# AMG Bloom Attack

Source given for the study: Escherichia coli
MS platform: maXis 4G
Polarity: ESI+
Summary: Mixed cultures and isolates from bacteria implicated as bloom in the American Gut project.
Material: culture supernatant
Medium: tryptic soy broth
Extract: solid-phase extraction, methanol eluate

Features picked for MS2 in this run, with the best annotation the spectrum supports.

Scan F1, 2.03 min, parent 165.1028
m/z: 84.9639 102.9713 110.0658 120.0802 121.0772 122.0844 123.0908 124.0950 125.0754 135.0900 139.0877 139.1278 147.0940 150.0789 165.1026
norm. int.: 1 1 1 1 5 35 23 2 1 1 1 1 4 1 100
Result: C9H13N2O+; most likely C9H12N2O as [M+H]+. No structure assigned. Likely class: Diazines.
Peak assignments: 121.0772 C7H9N2+; 123.0908 C7H11N2+; 165.1026 C9H13N2O+ (precursor)

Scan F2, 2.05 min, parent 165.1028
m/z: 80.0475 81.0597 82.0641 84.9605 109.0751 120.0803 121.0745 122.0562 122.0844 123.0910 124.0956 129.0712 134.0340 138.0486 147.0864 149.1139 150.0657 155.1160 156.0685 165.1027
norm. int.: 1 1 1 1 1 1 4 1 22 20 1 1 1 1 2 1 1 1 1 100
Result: C9H13N2O+; most likely C9H12N2O as [M+H]+. No structure assigned. Likely class: Diazines.
Peak assignments: 109.0751 C6H9N2+; 121.0745 C7H9N2+; 123.0910 C7H11N2+; 165.1027 C9H13N2O+ (precursor)

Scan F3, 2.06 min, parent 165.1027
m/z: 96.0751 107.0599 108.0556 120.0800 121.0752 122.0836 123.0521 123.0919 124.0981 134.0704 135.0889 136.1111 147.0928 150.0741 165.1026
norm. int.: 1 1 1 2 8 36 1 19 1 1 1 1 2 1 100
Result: C9H13N2O+; most likely C9H12N2O as [M+H]+. No structure assigned. Likely class: Diazines.
Peak assignments: 120.0800 C8H10N+; 121.0752 C7H9N2+; 123.0919 C7H11N2+; 147.0928 C9H11N2+; 165.1026 C9H13N2O+ (precursor)

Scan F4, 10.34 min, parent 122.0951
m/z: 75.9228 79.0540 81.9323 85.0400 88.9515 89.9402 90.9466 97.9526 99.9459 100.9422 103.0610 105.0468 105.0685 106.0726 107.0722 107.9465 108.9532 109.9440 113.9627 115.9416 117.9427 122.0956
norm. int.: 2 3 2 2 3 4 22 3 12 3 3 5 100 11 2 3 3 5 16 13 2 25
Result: Composition C8H12N+; not identified further. Likely class: Benzene and substituted derivatives.
Peak assignments: 105.0685 C8H9+; 122.0956 C8H12N+ (precursor)

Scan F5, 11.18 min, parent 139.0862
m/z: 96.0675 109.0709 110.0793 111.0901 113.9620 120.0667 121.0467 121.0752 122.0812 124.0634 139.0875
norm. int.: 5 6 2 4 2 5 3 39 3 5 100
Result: Tentative composition C7H11N2O+.
Peak assignments: 111.0901 C6H11N2+; 121.0752 C7H9N2+; 139.0875 C7H11N2O+ (precursor)

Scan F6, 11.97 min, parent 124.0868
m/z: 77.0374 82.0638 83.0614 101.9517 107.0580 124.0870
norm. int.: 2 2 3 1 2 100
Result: Composition C6H10N3+; not identified further.
Peak assignments: 82.0638 C5H8N+; 83.0614 C4H7N2+; 124.0870 C6H10N3+ (precursor)

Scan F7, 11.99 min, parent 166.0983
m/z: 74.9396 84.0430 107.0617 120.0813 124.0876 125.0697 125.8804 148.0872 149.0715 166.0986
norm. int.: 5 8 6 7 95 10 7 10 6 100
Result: C8H12N3O+; most likely C8H11N3O as [M+H]+. No structure assigned.
Peak assignments: 84.0430 C4H6NO+; 107.0617 C6H7N2+; 124.0876 C6H10N3+; 125.0697 C6H9N2O+; 148.0872 C8H10N3+; 149.0715 C8H9N2O+; 166.0986 C8H12N3O+ (precursor)
Structure candidates for C8H11N3O [M+H]+, most likely first: CC(=O)Nc1ccc(C)c(N)n1 (in silico): 0.08; N-(2,4-diaminophenyl)acetamide, CC(=O)Nc1ccc(N)cc1N: 0.08; CC(=O)Nc1nc(N)ccc1C (in silico): 0.04; CC(=O)Nc1cc(C)cc(N)n1 (in silico): 0.04; something else: 0.76

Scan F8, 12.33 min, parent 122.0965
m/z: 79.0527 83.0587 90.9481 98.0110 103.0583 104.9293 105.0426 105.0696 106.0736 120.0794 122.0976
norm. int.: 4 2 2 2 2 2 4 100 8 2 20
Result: Composition C8H12N+; not identified further. Likely class: Benzene and substituted derivatives.
Peak assignments: 79.0527 C6H7+; 105.0696 C8H9+; 122.0976 C8H12N+ (precursor)

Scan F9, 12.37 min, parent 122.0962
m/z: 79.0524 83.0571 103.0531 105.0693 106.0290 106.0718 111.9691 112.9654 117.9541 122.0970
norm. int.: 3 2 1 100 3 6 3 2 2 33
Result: Composition C8H12N+; not identified further. Likely class: Benzene and substituted derivatives.
Peak assignments: 105.0693 C8H9+; 122.0970 C8H12N+ (precursor)

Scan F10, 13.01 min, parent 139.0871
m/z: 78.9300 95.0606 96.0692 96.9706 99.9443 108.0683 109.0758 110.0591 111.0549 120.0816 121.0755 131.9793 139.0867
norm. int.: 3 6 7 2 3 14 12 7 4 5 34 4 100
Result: C7H11N2O+; most likely C7H10N2O as [M+H]+. No structure assigned.
Peak assignments: 95.0606 C5H7N2+; 109.0758 C6H9N2+; 110.0591 C6H8NO+; 111.0549 C5H7N2O+; 121.0755 C7H9N2+; 139.0867 C7H11N2O+ (precursor)
Structure candidates for C7H10N2O [M+H]+, most likely first: 2-(6-methylpyrazin-2-yl)ethanol, Cc1cncc(CCO)n1: 0.03; (5-cyclopropyl-1H-imidazol-2-yl)methanol, OCc1ncc(C2CC2)[nH]1: 0.03; 3-(1H-imidazol-2-yl)but-3-en-1-ol, C=C(CCO)c1ncc[nH]1: 0.03; 2-(2-methylidene-1H-pyrazin-3-yl)ethanol, C=C1NC=CN=C1CCO: 0.03; 3-(2-methyl-1H-imidazol-5-yl)prop-2-en-1-ol, Cc1ncc(C=CCO)[nH]1: 0.03; something else: 0.85
